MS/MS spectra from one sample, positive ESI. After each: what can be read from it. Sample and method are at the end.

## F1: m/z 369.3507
strong (>30%): 369.3501 [C27H45+ precursor] 147.1158 [C11H15+] 135.1166 [C10H15+] 109.1007 [C8H13+] 95.0853 [C7H11+] 81.0702 [C6H9+]
medium (5-30%): 260.2385 257.2244 245.2296 244.2163 243.2094 [C18H27+] 233.2241 217.1914 215.1763 205.1930 203.1773 193.1874 189.1651 187.1488 175.1470 [C13H19+] 163.1461 162.1363 161.1315 [C12H17+] 149.1328 [C11H17+] 121.0999 119.0835 111.1160 [C8H15+] 105.0679 97.1021 93.0683 85.1007 [C6H13+] 83.0851 [C6H11+] 71.0861 [C5H11+] 57.0697 [C4H9+] 55.0565 43.0542 [C3H7+]
Best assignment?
Composition C27H45+; not identified further.

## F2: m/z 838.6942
strong (>30%): 621.4841 [C41H65O4+] 593.5099 541.4260 [C35H57O4+] 523.4688 [C33H63O4+] 519.4382 [C33H59O4+] 517.4246 [C33H57O4+] 74.0965 [C4H12N+]
medium (5-30%): 821.6607 [C53H89O6+ (NH3 lost)] 622.4860 599.4949 597.4880 [C39H65O4+] 573.4851 [C37H65O4+] 567.4360 565.4810 [C35H65O5+] 551.4988 543.4340 520.4446 518.4280 430.9063 337.2715 315.2924 [C22H37N+•] 313.2700 273.2159 267.2084 257.2151 213.1594 203.1777 184.0742 183.1732 [C12H23O+] 175.1459 161.1322 [C12H17+] 145.0984 131.0837 117.0692 [C9H9+] 85.0656 44.0503 [C2H6N+]
Best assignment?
Precursor ion composition C53H92NO6+; no structure assigned.

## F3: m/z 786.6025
strong (>30%): 786.5974 [C44H85NO8P+ precursor] 184.0720 [C5H15NO4P+]
medium (5-30%): 652.6498 100.1125 [C6H14N+] 86.0596 [C4H8NO+] 46.0653 [C2H8N+]
weak (<5%): 777.4940 691.5402 603.5350 487.3761 446.8994 378.9151 124.9993 121.0484 90.9793 74.0972 60.0819
Annotation?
Fragments are those of a phosphatidylcholine. Mass fits PC 36:2, C44H84NO8P, as [M+H]+. Sum composition; the individual chains are not resolved.

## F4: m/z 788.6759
strong (>30%): 571.4718 [C37H63O4+] 467.4072 [C29H55O4+] 287.2362 [C20H31O+] 184.0709
medium (5-30%): 771.6374 605.5503 [C39H73O4+] 603.5348 [C39H71O4+] 601.5063 [C38H67NO4+•] 599.4866 575.4958 573.4885 [C37H65O4+] 547.4750 544.4409 543.4315 521.4494 517.4197 516.4078 515.4120 495.4430 [C34H57NO+•] 493.4196 491.4076 [C31H55O4+] 489.3882 468.4056 [C28H54NO4+] 269.2277 259.2048 [C18H27O+] 257.2110 [C15H29O3+] 233.1837 203.1783 [C15H23+] 187.0359 185.0740 151.1448 137.1302 119.0862 [C9H11+] 97.1020 [C7H13+] 95.0851 [C7H11+] 83.0496 [C5H7O+]
Best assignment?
Formula only (level 4): ion C49H90NO6+; adduct uncertain.

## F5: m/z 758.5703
strong (>30%): 758.5663 [C42H81NO8P+ precursor] 184.0721 [C5H15NO4P+]
weak (<5%): 478.8305 104.1058 86.0947
What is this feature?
[M+H]+ of PC 34:2, C42H80NO8P (rule-based lipid annotation). Only the total of carbons and double bonds is known.

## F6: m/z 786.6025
strong (>30%): 786.6018 [C44H85NO8P+ precursor] 184.0728 [C5H15NO4P+]
medium (5-30%): 86.0602 [C4H8NO+]
weak (<5%): 767.8011 605.6001 603.5291 430.9056 395.3568 314.1811 185.0731 158.9656 100.1123 [C6H14N+] 71.0744
Which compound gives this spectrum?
phosphatidylcholine; PC 36:2; C44H84NO8P; [M+H]+. Only the total of carbons and double bonds is known.

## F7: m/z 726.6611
strong (>30%): 509.4560 [C32H61O4+] 481.4209 467.4068 [C29H55O4+] 453.3882
medium (5-30%): 544.7943 537.4830 523.4673 510.4581 495.4390 [C31H59O4+] 482.4267 439.3758 [C27H51O4+] 369.3595 308.8437 300.1367 211.2070 197.1909 183.1706 137.1332 97.1001 [C7H13+] 95.0851 [C7H11+] 57.0697 [C4H9+] 46.0659 [C2H8N+]
weak (<5%): 726.6637 [C44H88NO6+ precursor] 666.9944 595.3835 551.5062 526.2380 509.3966 468.4023 453.9812 314.2711 281.0450 177.0889 155.1382 90.9731 83.0827
Which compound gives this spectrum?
triacylglycerol; TG 41:0; C44H84O6; [M+NH4]+. Sum composition; the individual chains are not resolved.

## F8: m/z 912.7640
strong (>30%): 895.7366 [C57H99O7+ (NH3 lost)] 615.4967 [C39H67O5+] 613.4833 [C39H65O5+]
medium (5-30%): 912.7601 [C57H102NO7+ precursor] 896.7388 877.7198 862.3259 844.6488 639.4946 [C41H67O5+] 617.5099 616.5021 616.3735 614.4833 611.4600 603.5353 602.5188 601.5148 599.5017 [C39H67O4+] 589.4860 575.4969 284.0225 283.0152 277.2197 275.1989 [C18H27O2+] 263.2351 261.2160 258.2234 257.1857 245.2209 226.9491 219.1729 [C15H23O+] 205.1584 [C14H21O+] 169.1225 [C10H17O2+] 119.0841 109.1002 [C8H13+] 55.0535 [C4H7+]
Which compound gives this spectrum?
Composition C57H102NO7+; not identified further. Likely class: Glycerolipids.

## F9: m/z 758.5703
strong (>30%): 758.5680 [C42H81NO8P+ precursor] 184.0718 [C9H12O4+•]
weak (<5%): 369.3468 125.0015 86.0945 72.0802 46.0651
What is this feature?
Lipid: PC 34:2 (C42H80NO8P, [M+H]+).

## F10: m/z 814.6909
strong (>30%): 797.6661 [C51H89O6+ (NH3 lost)] 571.4694 [C37H63O4+] 543.4445 521.4520 519.4391 [C33H59O4+] 517.4232 [C33H57O4+] 493.4200 184.0723
medium (5-30%): 746.9458 627.5262 610.8837 601.5153 [C39H69O4+] 600.5123 [C39H68O4+•] 599.4919 [C38H65NO4+•] 597.4901 575.5018 [C37H67O4+] 573.4874 [C37H65O4+] 569.4537 [C37H61O4+] 545.4538 [C35H61O4+] 518.4255 515.4067 [C33H55O4+] 465.3959 [C32H51NO+•] 414.1434 339.2841 311.2552 287.2325 273.1783 261.2163 259.2068 183.1712 163.1476 [C12H19+] 125.0960 [C8H13O+] 111.0805 [C7H11O+] 109.0998 85.1009 [C6H13+] 57.0700 [C4H9+]
Best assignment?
[M+NH4]+ of TG 48:5, C51H88O6 (rule-based lipid annotation).

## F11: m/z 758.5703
strong (>30%): 758.5676 [C42H81NO8P+ precursor] 184.0720 [C5H15NO4P+]
weak (<5%): 104.1074 83.0858
Identity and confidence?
Lipid: PC 34:2 (C42H80NO8P, [M+H]+). Sum composition; the individual chains are not resolved.

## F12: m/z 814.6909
strong (>30%): 814.6812 [C51H92NO6+ precursor] 541.4227 [C35H57O4+] 493.4208 184.0704
medium (5-30%): 797.6580 633.5165 630.5955 626.5156 625.5179 [C41H69O4+] 599.5045 [C39H67O4+] 575.5001 [C37H67O4+] 573.4850 [C37H65O4+] 569.4559 [C37H61O4+] 547.4701 [C35H63O4+] 546.3405 519.4357 517.4222 [C33H57O4+] 494.4398 361.2724 [C23H37O3+] 313.2742 [C19H37O3+] 287.2313 269.2231 263.2301 235.2004 233.1898 [C16H25O+] 203.1789 [C15H23+] 189.1230 181.1556 177.1656 131.0822 123.1159 [C9H15+] 121.1009 [C9H13+] 109.1025 95.0850 [C7H11+] 71.0839 57.0688 [C4H9+]
Best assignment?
triacylglycerol; TG 48:5; C51H88O6; [M+NH4]+. Sum composition; the individual chains are not resolved.

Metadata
Organism or sample type: Homo sapiens
Mass spectrometer: 6545 Q-TOF LC/MS
Title: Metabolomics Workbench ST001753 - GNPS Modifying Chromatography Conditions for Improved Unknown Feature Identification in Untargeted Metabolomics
